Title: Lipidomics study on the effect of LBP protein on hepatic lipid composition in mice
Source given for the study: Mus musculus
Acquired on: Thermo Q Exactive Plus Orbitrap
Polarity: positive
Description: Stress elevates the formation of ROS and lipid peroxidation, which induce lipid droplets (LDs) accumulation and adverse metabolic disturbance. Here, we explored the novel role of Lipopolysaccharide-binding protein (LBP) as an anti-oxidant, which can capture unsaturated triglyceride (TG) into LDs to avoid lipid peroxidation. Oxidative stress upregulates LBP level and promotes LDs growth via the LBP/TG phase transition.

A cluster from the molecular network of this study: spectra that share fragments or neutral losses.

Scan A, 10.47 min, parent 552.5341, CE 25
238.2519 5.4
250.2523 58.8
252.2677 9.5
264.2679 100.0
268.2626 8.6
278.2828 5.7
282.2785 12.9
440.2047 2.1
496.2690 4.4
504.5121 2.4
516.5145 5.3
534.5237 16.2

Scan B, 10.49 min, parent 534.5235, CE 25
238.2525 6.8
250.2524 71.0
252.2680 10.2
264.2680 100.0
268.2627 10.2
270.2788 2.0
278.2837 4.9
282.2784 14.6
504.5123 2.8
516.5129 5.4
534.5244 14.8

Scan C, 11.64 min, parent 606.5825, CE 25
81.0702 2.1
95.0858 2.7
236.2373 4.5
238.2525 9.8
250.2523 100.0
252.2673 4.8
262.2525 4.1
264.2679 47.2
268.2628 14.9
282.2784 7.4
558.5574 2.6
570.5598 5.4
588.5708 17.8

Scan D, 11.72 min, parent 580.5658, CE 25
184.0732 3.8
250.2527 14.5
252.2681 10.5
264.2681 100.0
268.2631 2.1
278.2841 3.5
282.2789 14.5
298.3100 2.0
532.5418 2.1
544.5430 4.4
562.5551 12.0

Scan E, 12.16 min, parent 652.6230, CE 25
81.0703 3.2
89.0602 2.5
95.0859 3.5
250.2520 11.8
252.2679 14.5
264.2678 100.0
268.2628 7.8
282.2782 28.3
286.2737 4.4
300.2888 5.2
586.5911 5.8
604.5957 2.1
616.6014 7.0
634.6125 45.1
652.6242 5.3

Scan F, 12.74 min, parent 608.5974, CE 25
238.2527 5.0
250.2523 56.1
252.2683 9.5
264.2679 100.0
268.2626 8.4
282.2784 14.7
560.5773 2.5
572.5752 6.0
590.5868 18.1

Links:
A to F: +56.0633, +C4H8
D to F: +28.0316, +C2H4
C to F: +2.0149, +H2
F to E: +44.0256, +C2H4O
B to A: +18.0106, +H2O

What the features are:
F: Lipid: Cer 39:1;O2 (C39H77NO3, [M+H]+).
A: Level 3: Cer 35:1;O2 | C35H69NO3 | [M+H]+. Only the total of carbons and double bonds is known.
D: ceramide; Cer 18:1;O2/19:0; C37H73NO3; [M+H]+.
C: Cer 39:2;O2, C39H75NO3, [M+H]+; ceramide by its class-specific fragments. Only the total of carbons and double bonds is known.
E: Ion formula C41H82NO4+; adduct and structure open. Likely class: Sphingolipids. Confidence 0.96.
B: Ion formula C35H68NO2+; adduct and structure open. May be an in-source fragment of A.
